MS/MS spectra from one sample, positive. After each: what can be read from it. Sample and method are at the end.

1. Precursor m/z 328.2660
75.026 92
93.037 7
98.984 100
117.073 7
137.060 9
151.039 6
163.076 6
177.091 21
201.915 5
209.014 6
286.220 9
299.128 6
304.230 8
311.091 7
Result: No annotation. Retention time: 9.3 min.

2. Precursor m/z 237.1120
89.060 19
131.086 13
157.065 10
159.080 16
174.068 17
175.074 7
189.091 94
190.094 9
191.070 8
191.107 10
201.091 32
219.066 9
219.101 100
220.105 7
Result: Ion C13H17O4+, likely [M+H]+ of C13H16O4; structure open. Confidence 0.99. Retention time: 9.1 min.
Candidates for C13H16O4 [M+H]+, with the chance of each: COc1cc(C2OCC3COCC32)ccc1O (34%); COc1cc(C23COCC2COC3)ccc1O (14%); none of these (52%)
Peak formulas, by exact mass: 219.101 = C13H15O3+; 201.091 = C13H13O2+; 191.107 = C12H15O2+; 191.070 = C11H11O3+; 189.091 = C12H13O2+; 175.074 = C11H11O2+; 174.068 = C11H10O2+•; 159.080 = C11H11O+; 157.065 = C11H9O+; 131.086 = C10H11+; 89.060 = C4H9O2+

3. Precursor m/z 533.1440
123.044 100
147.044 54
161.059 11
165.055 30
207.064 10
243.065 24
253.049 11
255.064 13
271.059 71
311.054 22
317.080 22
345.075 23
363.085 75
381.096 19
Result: Ion C29H25O10+, likely [M+H]+ of C29H24O10; structure open. Confidence 0.99. Retention time: 9.5 min.
Candidates for C29H24O10 [M+H]+, with the chance of each: Oc1cc(O)cc(C2c3c(O)cc4c(c3OC2c2ccc(O)c(O)c2)CC(O)C(c2ccc(O)c(O)c2)O4)c1 (in silico) (5%); jezonocinol A, Oc1cc(O)cc(C2c3c(cc(O)c4c3OC(c3ccc(O)c(O)c3)C(O)C4)OC2c2ccc(O)c(O)c2)c1 (4%); Oc1cc(O)cc(C2c3c(cc4c(c3O)CC(O)C(c3ccc(O)c(O)c3)O4)OC2c2ccc(O)c(O)c2)c1 (in silico) (4%); none of these (87%)
Peak formulas, by exact mass: 381.096 = C21H17O7+; 363.085 = C21H15O6+; 345.075 = C21H13O5+; 317.080 = C20H13O4+; 311.054 = C17H11O6+; 271.059 = C15H11O5+; 255.064 = C15H11O4+; 253.049 = C15H9O4+; 243.065 = C14H11O4+; 207.064 = C11H11O4+; 165.055 = C9H9O3+; 161.059 = C10H9O2+; 147.044 = C9H7O2+; 123.044 = C7H7O2+

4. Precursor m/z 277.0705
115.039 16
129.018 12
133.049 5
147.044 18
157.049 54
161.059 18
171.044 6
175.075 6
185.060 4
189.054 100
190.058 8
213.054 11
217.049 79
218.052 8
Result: Composition C14H13O6+; not identified further. Confidence 1.00. Retention time: 9.1 min.
Peak formulas, by exact mass: 217.049 = C12H9O4+; 213.054 = C13H9O3+; 189.054 = C11H9O3+; 185.060 = C12H9O2+; 175.075 = C11H11O2+; 171.044 = C11H7O2+; 161.059 = C10H9O2+; 157.049 = C7H9O4+; 147.044 = C9H7O2+; 129.018 = C5H5O4+; 115.039 = C5H7O3+

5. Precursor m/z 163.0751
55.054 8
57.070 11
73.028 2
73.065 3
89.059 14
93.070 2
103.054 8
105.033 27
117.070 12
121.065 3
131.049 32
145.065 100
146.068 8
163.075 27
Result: Composition C10H11O2+; not identified further. Confidence 1.00. Retention time: 9.2 min.
Peak formulas, by exact mass: 163.075 = precursor; 145.065 = C10H9O+; 131.049 = C9H7O+; 117.070 = C9H9+; 105.033 = C7H5O+; 103.054 = C8H7+; 55.054 = C4H7+

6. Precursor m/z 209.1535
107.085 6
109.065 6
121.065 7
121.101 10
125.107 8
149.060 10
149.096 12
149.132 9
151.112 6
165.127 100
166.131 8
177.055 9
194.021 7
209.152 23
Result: Composition C13H21O2+; not identified further. Confidence 1.00. Retention time: 9.6 min.
Peak formulas, by exact mass: 209.152 = precursor; 165.127 = C11H17O+; 151.112 = C10H15O+; 149.132 = C11H17+; 149.096 = C10H13O+; 121.101 = C9H13+; 121.065 = C8H9O+; 109.065 = C7H9O+; 107.085 = C8H11+

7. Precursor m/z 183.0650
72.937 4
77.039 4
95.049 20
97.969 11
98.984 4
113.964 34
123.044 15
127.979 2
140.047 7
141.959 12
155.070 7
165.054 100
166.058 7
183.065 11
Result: Ion C9H11O4+, likely [M+H]+ of C9H10O4; structure open. Confidence 0.99. Retention time: 9.2 min.
Peak formulas, by exact mass: 183.065 = precursor; 165.054 = C9H9O3+; 155.070 = C8H11O3+; 123.044 = C7H7O2+; 95.049 = C6H7O+

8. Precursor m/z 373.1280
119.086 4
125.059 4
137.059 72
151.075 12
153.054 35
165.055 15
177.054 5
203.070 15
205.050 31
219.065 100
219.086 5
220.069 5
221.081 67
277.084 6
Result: Ion C20H21O7+, likely [M+H]+ of C20H20O7; structure open. Confidence 0.85. Retention time: 9.2 min.
Peak formulas, by exact mass: 277.084 = C18H13O3+; 221.081 = C12H13O4+; 219.086 = C9H15O6+; 219.065 = C12H11O4+; 205.050 = C11H9O4+; 203.070 = C12H11O3+; 177.054 = C10H9O3+; 165.055 = C9H9O3+; 153.054 = C8H9O3+; 151.075 = C9H11O2+; 137.059 = C8H9O2+; 125.059 = C7H9O2+

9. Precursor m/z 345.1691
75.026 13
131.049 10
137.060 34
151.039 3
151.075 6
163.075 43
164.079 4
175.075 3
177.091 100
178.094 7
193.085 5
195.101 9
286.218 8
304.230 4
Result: Ion C20H25O5+, likely [M+H]+ of C20H24O5; structure open. Confidence 0.92. Retention time: 9.3 min.
Peak formulas, by exact mass: 195.101 = C11H15O3+; 193.085 = C11H13O3+; 177.091 = C11H13O2+; 163.075 = C10H11O2+; 151.075 = C9H11O2+; 137.060 = C8H9O2+; 131.049 = C9H7O+

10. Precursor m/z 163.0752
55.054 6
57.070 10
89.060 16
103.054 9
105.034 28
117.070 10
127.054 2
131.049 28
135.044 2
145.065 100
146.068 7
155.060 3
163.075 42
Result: Composition C10H11O2+; not identified further. Confidence 1.00. Retention time: 9.5 min.
Peak formulas, by exact mass: 163.075 = precursor; 145.065 = C10H9O+; 131.049 = C9H7O+; 117.070 = C9H9+; 105.034 = C7H5O+; 103.054 = C8H7+; 55.054 = C4H7+

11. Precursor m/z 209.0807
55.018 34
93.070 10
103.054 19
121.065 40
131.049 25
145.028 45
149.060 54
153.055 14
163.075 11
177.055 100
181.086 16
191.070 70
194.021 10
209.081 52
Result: Sinapaldehyde, C11H12O4, [M+H]+, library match (level 2). SMILES COc1cc(C=CC=O)cc(OC)c1O. Retention time: 9.3 min.
Peak formulas, by exact mass: 209.081 = precursor; 191.070 = C11H11O3+; 177.055 = C10H9O3+ feruloyl acylium; 153.055 = C8H9O3+; 149.060 = C9H9O2+; 145.028 = C9H5O2+; 131.049 = C9H7O+; 121.065 = C8H9O+; 103.054 = C8H7+; 93.070 = C7H9+; 55.018 = C3H3O+

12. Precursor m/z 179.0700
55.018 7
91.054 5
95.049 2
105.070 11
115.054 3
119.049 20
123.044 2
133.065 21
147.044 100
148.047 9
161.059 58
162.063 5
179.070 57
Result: [M+H]+ of Coniferyl aldehyde (C10H10O3); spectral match. c1cc(O)c(OC)cc1C=CC=O. Retention time: 9.5 min.
Peak formulas, by exact mass: 179.070 = precursor; 161.059 = C10H9O2+; 147.044 = C9H7O2+ coumaroyl acylium; 133.065 = C9H9O+; 123.044 = C7H7O2+; 119.049 = C8H7O+; 115.054 = C9H7+; 105.070 = C8H9+; 95.049 = C6H7O+; 91.054 = C7H7+ benzyl/tropylium; 55.018 = C3H3O+

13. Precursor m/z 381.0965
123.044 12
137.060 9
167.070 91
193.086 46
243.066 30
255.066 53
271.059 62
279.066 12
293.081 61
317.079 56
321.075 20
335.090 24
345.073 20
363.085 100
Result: Composition C21H17O7+; not identified further. Confidence 1.00. Retention time: 9.2 min.
Peak formulas, by exact mass: 363.085 = C21H15O6+; 335.090 = C20H15O5+; 321.075 = C19H13O5+; 317.079 = C20H13O4+; 293.081 = C18H13O4+; 279.066 = C17H11O4+; 271.059 = C15H11O5+; 255.066 = C15H11O4+; 243.066 = C14H11O4+; 167.070 = C9H11O3+; 137.060 = C8H9O2+; 123.044 = C7H7O2+

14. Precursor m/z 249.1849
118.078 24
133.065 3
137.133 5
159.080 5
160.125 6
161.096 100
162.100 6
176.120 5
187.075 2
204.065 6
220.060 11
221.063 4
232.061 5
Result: Composition C16H25O2+; not identified further. May be an in-source fragment. Confidence 0.98. Retention time: 9.4 min.
Peak formulas, by exact mass: 161.096 = C11H13O+; 137.133 = C10H17+; 118.078 = C9H10+•

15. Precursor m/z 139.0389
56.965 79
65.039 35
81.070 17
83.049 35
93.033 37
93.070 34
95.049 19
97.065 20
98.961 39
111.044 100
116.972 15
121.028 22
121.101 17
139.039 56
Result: Composition C7H7O3+; not identified further. Confidence 1.00. Retention time: 9.3 min.
Peak formulas, by exact mass: 139.039 = precursor; 121.028 = C7H5O2+; 111.044 = C6H7O2+; 95.049 = C6H7O+; 93.033 = C6H5O+; 83.049 = C5H7O+; 65.039 = C5H5+

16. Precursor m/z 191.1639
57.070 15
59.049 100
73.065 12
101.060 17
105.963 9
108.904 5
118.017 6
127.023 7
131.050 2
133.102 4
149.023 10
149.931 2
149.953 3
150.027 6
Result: Ion C10H23O3+, likely [M+H]+ of C10H22O3; structure open. Confidence 0.93. Retention time: 9.4 min.
Candidates for C10H22O3 [M+H]+, with the chance of each: 1-(1-butoxypropan-2-yloxy)propan-2-ol, CCCCOCC(C)OCC(C)O (17%); 3-(3-butoxypropoxy)propan-1-ol, CCCCOCCCOCCCO (in silico) (3%); none of these (80%)
Peak formulas, by exact mass: 101.060 = C5H9O2+; 73.065 = C4H9O+; 59.049 = C3H7O+; 57.070 = C4H9+

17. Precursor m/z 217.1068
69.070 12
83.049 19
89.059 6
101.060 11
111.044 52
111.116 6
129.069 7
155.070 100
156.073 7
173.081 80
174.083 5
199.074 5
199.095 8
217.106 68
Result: Composition C10H17O5+; not identified further. Confidence 0.99. Retention time: 9.4 min.
Peak formulas, by exact mass: 217.106 = precursor; 199.095 = C10H15O4+; 173.081 = C8H13O4+; 155.070 = C8H11O3+; 111.116 = C8H15+; 111.044 = C6H7O2+; 101.060 = C5H9O2+; 89.059 = C4H9O2+; 83.049 = C5H7O+; 69.070 = C5H9+

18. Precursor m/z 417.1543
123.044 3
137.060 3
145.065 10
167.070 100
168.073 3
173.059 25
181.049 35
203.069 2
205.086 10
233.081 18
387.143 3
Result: Composition C22H25O8+; not identified further. Class: Furanoid lignans. Confidence 0.99. Retention time: 9.3 min.
Candidates for C22H26O9 [M+H-H2O]+, with the chance of each: Ciwujiatone, COc1cc(C(=O)C2COC(c3cc(OC)c(O)c(OC)c3)C2CO)cc(OC)c1O (34%); none of these (66%)
Peak formulas, by exact mass: 233.081 = C13H13O4+; 205.086 = C12H13O3+; 181.049 = C9H9O4+; 173.059 = C11H9O2+; 167.070 = C9H11O3+; 145.065 = C10H9O+

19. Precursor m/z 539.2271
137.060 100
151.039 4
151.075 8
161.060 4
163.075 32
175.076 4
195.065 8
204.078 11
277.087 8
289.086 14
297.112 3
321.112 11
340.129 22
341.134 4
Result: Composition C30H35O9+; not identified further. Confidence 0.99. Retention time: 9.4 min.
Peak formulas, by exact mass: 340.129 = C20H20O5+•; 321.112 = C20H17O4+; 289.086 = C19H13O3+; 277.087 = C18H13O3+; 204.078 = C12H12O3+•; 195.065 = C10H11O4+; 163.075 = C10H11O2+; 151.075 = C9H11O2+; 151.039 = C8H7O3+; 137.060 = C8H9O2+

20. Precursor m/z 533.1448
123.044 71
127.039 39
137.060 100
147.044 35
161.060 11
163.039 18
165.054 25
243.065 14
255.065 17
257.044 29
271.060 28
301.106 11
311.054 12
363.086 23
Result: Ion C29H25O10+, likely [M+H]+ of C29H24O10; structure open. Confidence 0.96. Retention time: 9.1 min.
Peak formulas, by exact mass: 363.086 = C21H15O6+; 311.054 = C17H11O6+; 301.106 = C17H17O5+; 271.060 = C15H11O5+; 257.044 = C14H9O5+; 255.065 = C15H11O4+; 243.065 = C14H11O4+; 165.054 = C9H9O3+; 163.039 = C9H7O3+; 161.060 = C10H9O2+; 147.044 = C9H7O2+; 137.060 = C8H9O2+; 127.039 = C6H7O3+; 123.044 = C7H7O2+

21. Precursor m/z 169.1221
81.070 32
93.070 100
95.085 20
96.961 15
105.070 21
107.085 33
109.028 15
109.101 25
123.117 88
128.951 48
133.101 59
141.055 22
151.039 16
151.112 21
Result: Ion C10H17O2+, likely [M+H]+ of C10H16O2; structure open. Confidence 0.94. Retention time: 9.2 min.
Peak formulas, by exact mass: 151.112 = C10H15O+; 133.101 = C10H13+; 123.117 = C9H15+; 109.101 = C8H13+; 107.085 = C8H11+; 105.070 = C8H9+; 95.085 = C7H11+; 93.070 = C7H9+; 81.070 = C6H9+

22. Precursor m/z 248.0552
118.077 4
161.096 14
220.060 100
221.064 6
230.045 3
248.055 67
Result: Ion C12H10NO5+, likely [M+H]+ of C12H9NO5; structure open. Confidence 0.94. Retention time: 9.2 min.
Peak formulas, by exact mass: 248.055 = precursor; 220.060 = C11H10NO4+

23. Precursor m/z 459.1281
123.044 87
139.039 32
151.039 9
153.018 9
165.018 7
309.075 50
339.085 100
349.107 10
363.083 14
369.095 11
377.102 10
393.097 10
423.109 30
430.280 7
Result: Ion C23H23O10+, likely [M+H]+ of C23H22O10; structure open. Confidence 0.72. Retention time: 9.2 min.
Peak formulas, by exact mass: 423.109 = C23H19O8+; 393.097 = C22H17O7+; 377.102 = C22H17O6+; 369.095 = C20H17O7+; 349.107 = C21H17O5+; 339.085 = C19H15O6+; 309.075 = C18H13O5+; 165.018 = C8H5O4+; 153.018 = C7H5O4+; 151.039 = C8H7O3+; 139.039 = C7H7O3+; 123.044 = C7H7O2+

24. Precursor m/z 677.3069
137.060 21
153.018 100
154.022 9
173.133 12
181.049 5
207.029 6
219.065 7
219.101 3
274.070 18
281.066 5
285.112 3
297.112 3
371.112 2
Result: No annotation. Retention time: 9.6 min.

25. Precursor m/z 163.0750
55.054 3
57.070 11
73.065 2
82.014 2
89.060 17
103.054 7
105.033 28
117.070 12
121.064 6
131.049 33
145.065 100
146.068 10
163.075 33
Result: Composition C10H11O2+; not identified further. Confidence 1.00. Retention time: 9.0 min.
Peak formulas, by exact mass: 163.075 = precursor; 145.065 = C10H9O+; 131.049 = C9H7O+; 121.064 = C8H9O+; 117.070 = C9H9+; 105.033 = C7H5O+; 103.054 = C8H7+

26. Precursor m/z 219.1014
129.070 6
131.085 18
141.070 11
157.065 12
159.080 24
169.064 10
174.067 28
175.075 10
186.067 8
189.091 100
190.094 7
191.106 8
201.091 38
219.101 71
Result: Composition C13H15O3+; not identified further. Confidence 1.00. Retention time: 9.0 min.
Peak formulas, by exact mass: 219.101 = precursor; 201.091 = C13H13O2+; 191.106 = C12H15O2+; 189.091 = C12H13O2+; 175.075 = C11H11O2+; 174.067 = C11H10O2+•; 169.064 = C12H9O+; 159.080 = C11H11O+; 157.065 = C11H9O+; 141.070 = C11H9+; 131.085 = C10H11+; 129.070 = C10H9+

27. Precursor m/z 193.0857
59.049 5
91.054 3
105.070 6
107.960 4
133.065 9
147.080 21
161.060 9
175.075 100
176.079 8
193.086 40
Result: Ion C11H13O3+, likely [M+H]+ of C11H12O3; structure open. Confidence 0.96. Retention time: 9.4 min.
Peak formulas, by exact mass: 193.086 = precursor; 175.075 = C11H11O2+; 161.060 = C10H9O2+; 147.080 = C10H11O+; 133.065 = C9H9O+; 105.070 = C8H9+; 59.049 = C3H7O+

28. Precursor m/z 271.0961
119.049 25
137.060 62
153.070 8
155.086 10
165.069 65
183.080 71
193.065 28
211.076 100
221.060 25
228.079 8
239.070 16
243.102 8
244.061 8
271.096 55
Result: Ion C16H15O4+, likely [M+H]+ of C16H14O4; structure open. Confidence 0.91. Retention time: 9.6 min.
Candidates for C16H14O4 [M+H]+, with the chance of each: COc1cc(C=Cc2ccc(O)c(C=O)c2)ccc1O (12%); COc1cc(C=Cc2ccc(O)cc2)cc(C=O)c1O (in silico) (5%); none of these (83%)
Peak formulas, by exact mass: 271.096 = precursor; 243.102 = C15H15O3+; 239.070 = C15H11O3+; 221.060 = C15H9O2+; 211.076 = C14H11O2+; 193.065 = C14H9O+; 183.080 = C13H11O+; 165.069 = C13H9+; 155.086 = C12H11+; 153.070 = C12H9+; 137.060 = C8H9O2+; 119.049 = C8H7O+

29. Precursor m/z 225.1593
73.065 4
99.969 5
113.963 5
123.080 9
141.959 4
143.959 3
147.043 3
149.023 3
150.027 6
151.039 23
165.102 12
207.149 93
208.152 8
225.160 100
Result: Ion C12H21N2O2+, likely [M+H]+ of C12H20N2O2; structure open. Confidence 0.97. Retention time: 9.2 min.
Peak formulas, by exact mass: 225.160 = precursor; 207.149 = C12H19N2O+; 165.102 = C9H13N2O+; 123.080 = C8H11O+; 73.065 = C4H9O+

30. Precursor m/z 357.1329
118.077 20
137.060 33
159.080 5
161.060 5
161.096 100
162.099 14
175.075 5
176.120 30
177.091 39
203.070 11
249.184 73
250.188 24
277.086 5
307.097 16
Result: Composition C20H21O6+; not identified further. Confidence 0.94. Retention time: 9.1 min.
Candidates, with the chance of each: Pluviatilol, COc1cc(C2OCC3C(c4ccc5c(c4)OCO5)OCC23)ccc1O as [M+H]+ (8%); 6-hydroxypinoresinol, COc1cc(C2OCC3C2COC3(O)c2ccc(O)c(OC)c2)ccc1O as [M+H-H2O]+ (4%); Balanophonin, COc1cc(C2Oc3c(OC)cc(C=CC=O)cc3C2CO)ccc1O as [M+H]+ (4%); none of these (84%)
Peak formulas, by exact mass: 307.097 = C19H15O4+; 277.086 = C18H13O3+; 203.070 = C12H11O3+; 177.091 = C11H13O2+; 176.120 = C12H16O+•; 175.075 = C11H11O2+; 161.096 = C11H13O+; 161.060 = C10H9O2+; 159.080 = C11H11O+; 137.060 = C8H9O2+; 118.077 = C9H10+•

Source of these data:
The study covers: Bacteria, Fungi
MS platform: Q Exactive Plus
Run details: extract: 50% methanol soak; material: wood shavings extract; method: reverse phase LC-MS/MS, Q Exactive Plus
Data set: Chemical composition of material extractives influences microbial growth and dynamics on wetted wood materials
